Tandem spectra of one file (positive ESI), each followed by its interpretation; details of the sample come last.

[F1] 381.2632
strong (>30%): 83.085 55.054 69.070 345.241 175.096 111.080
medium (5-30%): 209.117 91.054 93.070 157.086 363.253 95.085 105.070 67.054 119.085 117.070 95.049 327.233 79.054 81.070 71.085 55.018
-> The ion is C22H37O5+. Likely class: Fatty Acyls. (p = 0.99). Elutes at 5.6 min.
Peak formulas, by exact mass: 363.253 C22H35O4+ loss of H2O; 345.241 C22H33O3+ loss of 2 H2O; 327.233 C22H31O2+ loss of 3 H2O; 209.117 C12H17O3+ loss of C10H20O2; 175.096 C8H15O4+; 157.086 C8H13O3+; 119.085 C9H11+; 117.070 C9H9+; 111.080 C7H11O+; 105.070 C8H9+; 95.085 C7H11+; 95.049 C6H7O+; 93.070 C7H9+; 91.054 C7H7+; 83.085 C6H11+; 81.070 C6H9+; 79.054 C6H7+; 71.085 C5H11+; 69.070 C5H9+; 67.054 C5H7+; 55.054 C4H7+; 55.018 C3H3O+

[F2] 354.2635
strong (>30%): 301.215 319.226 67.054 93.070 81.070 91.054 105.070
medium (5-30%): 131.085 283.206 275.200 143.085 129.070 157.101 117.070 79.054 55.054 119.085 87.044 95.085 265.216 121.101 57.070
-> The ion is C20H36NO4+. (p = 1.00). Elutes at 5.7 min.
Candidates for C20H32O4 [M+NH4]+, with the chance of each: Prostaglandin F2-alpha 1,9-lactone, CCCCCC(O)C=CC1C(O)CC2OC(=O)CCCC=CCC21 8%; Prostaglandin F2-alpha 1,15-lactone, CCCCCC1C=CC2C(O)CC(O)C2CC=CCCCC(=O)O1 5%; Prostaglandin F2-alpha 1,11-lactone, CCCCCC(O)C=CC1C2CC(O)C1CC=CCCCC(=O)O2 3%; none of these 84%
Peak formulas, by exact mass: 319.226 C20H31O3+ loss of H2O + NH3; 301.215 C20H29O2+ loss of 2 H2O + NH3; 283.206 C20H27O+ loss of H9NO3; 275.200 C18H27O2+ loss of C2H9NO2; 265.216 C17H29O2+ loss of C3H7NO2; 157.101 C12H13+ loss of C8H23NO4; 143.085 C11H11+; 131.085 C10H11+; 129.070 C10H9+; 121.101 C9H13+; 119.085 C9H11+; 117.070 C9H9+; 105.070 C8H9+; 95.085 C7H11+; 93.070 C7H9+; 91.054 C7H7+; 87.044 C4H7O2+; 81.070 C6H9+; 79.054 C6H7+; 67.054 C5H7+; 57.070 C4H9+; 55.054 C4H7+

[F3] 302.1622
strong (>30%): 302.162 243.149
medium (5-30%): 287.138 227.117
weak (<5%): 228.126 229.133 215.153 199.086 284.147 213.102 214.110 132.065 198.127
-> Unknown. Elutes at 5.7 min.

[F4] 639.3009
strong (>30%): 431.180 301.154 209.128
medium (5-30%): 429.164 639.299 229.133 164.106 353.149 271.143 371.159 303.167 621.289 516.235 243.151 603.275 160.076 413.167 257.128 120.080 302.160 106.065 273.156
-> Best formula C32H37F3N8O3 as [M+H]+; not identified further. Elutes at 5.8 min.
Peak formulas, by exact mass: 639.299 precursor; 621.289 C32H36F3N8O2+ loss of H2O; 516.235 C30H29F3N5+ loss of C2H9N3O3; 371.159 C26H21F2+; 209.128 C11H17N2O2+; 120.080 C8H10N+; 106.065 C7H8N+

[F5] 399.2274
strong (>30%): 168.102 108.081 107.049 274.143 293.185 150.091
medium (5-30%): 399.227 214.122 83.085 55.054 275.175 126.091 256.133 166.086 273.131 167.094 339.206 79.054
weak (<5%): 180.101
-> C23H31N2O4+; most likely C23H30N2O4 as [M+H]+. No structure assigned. (p = 0.81). Elutes at 5.7 min.
Peak formulas, by exact mass: 399.227 precursor; 339.206 C21H27N2O2+ loss of C2H4O2; 293.185 C16H25N2O3+ loss of C7H6O; 275.175 C16H23N2O2+ loss of C7H8O2; 274.143 C16H20NO3+ loss of C7H11NO; 256.133 C16H18NO2+ loss of C7H13NO2; 214.122 C14H16NO+ loss of C9H15NO3; 180.101 C10H14NO2+; 168.102 C9H14NO2+; 166.086 C9H12NO2+; 150.091 C9H12NO+; 126.091 C7H12NO+; 108.081 C7H10N+; 107.049 C7H7O+; 83.085 C6H11+; 79.054 C6H7+; 55.054 C4H7+

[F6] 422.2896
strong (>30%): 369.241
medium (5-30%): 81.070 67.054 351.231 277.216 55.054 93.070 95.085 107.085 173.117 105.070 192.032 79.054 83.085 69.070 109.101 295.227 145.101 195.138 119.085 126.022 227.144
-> The ion is C24H40NO5+. (p = 0.98). Elutes at 5.7 min.
Peak formulas, by exact mass: 369.241 C24H33O3+ loss of 2 H2O + NH3; 351.231 C24H31O2+ loss of H9NO3; 295.227 C18H31O3+ loss of C6H9NO2; 277.216 C18H29O2+ loss of C6H11NO3; 227.144 C16H19O+ loss of C8H21NO4; 195.138 C12H19O2+; 173.117 C9H17O3+; 145.101 C11H13+; 119.085 C9H11+; 109.101 C8H13+; 107.085 C8H11+; 105.070 C8H9+; 95.085 C7H11+; 93.070 C7H9+; 83.085 C6H11+; 81.070 C6H9+; 79.054 C6H7+; 69.070 C5H9+; 67.054 C5H7+; 55.054 C4H7+

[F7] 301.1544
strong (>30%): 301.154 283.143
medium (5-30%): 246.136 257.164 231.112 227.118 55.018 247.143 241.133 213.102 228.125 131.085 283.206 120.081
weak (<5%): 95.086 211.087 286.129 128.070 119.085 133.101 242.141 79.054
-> The ion is C17H21N2O3+. (p = 0.99). Elutes at 5.7 min.
Peak formulas, by exact mass: 301.154 precursor; 283.143 C17H19N2O2+ loss of H2O; 257.164 C16H21N2O+ loss of CO2; 247.143 C14H19N2O2+ loss of C3H2O; 246.136 C14H18N2O2+•; 241.133 C15H17N2O+ loss of C2H4O2; 231.112 C13H15N2O2+ loss of C4H6O; 228.125 C14H16N2O+•; 227.118 C14H15N2O+ loss of C3H6O2; 213.102 C13H13N2O+ loss of C4H8O2; 211.087 C13H11N2O+ loss of C4H10O2; 133.101 C10H13+ loss of C7H8N2O3; 131.085 C10H11+ loss of C7H10N2O3; 128.070 C6H10NO2+ loss of C11H11NO; 120.081 C8H10N+ loss of C9H11NO3; 119.085 C9H11+ loss of C8H10N2O3; 95.086 C7H11+; 79.054 C6H7+; 55.018 C3H3O+

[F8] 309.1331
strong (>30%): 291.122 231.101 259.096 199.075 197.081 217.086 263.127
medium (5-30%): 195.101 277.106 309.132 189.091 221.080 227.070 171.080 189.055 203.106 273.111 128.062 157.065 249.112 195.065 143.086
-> C16H21O6+; most likely C16H20O6 as [M+H]+. No structure assigned. Likely class: Prenol lipids. (p = 0.94). Elutes at 5.7 min.
Candidates for C16H20O6 [M+H]+, with the chance of each: COC1=C(OC)C(=O)C(CCC2(C)CCC(=O)O2)=C(C)C1=O 30%; COC1=C(OC)C(=O)C(CC=C(C)CCC(=O)O)=C(C)C1=O 17%; COCC12C(=O)C(OC)=CC(=O)C1CC=C(C)C2CC(=O)O 9%; C=CCC1=C(C(C)(C)CC(=O)O)C(=O)C(OC)=C(OC)C1=O 4%; none of these 40%
Peak formulas, by exact mass: 309.132 precursor; 291.122 C16H19O5+ loss of H2O; 277.106 C15H17O5+ loss of CH4O; 273.111 C16H17O4+ loss of 2 H2O; 263.127 C15H19O4+ loss of CH2O2; 259.096 C15H15O4+ loss of CH6O2; 249.112 C14H17O4+ loss of C2H4O2; 231.101 C14H15O3+ loss of C2H6O3; 227.070 C14H11O3+ loss of C2H10O3; 221.080 C12H13O4+ loss of C4H8O2; 217.086 C13H13O3+ loss of C3H8O3; 203.106 C13H15O2+ loss of C3H6O4; 199.075 C13H11O2+ loss of C3H10O4; 197.081 C10H13O4+ loss of C6H8O2; 195.101 C11H15O3+ loss of C5H6O3; 195.065 C10H11O4+ loss of C6H10O2; 189.091 C12H13O2+ loss of C4H8O4; 189.055 C11H9O3+ loss of C5H12O3; 171.080 C12H11O+ loss of C4H10O5; 157.065 C11H9O+ loss of C5H12O5; 143.086 C11H11+ loss of C5H10O6; 128.062 C10H8+•

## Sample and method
Sample origin: Mus musculus
Mass spectrometer: Q Exactive
Data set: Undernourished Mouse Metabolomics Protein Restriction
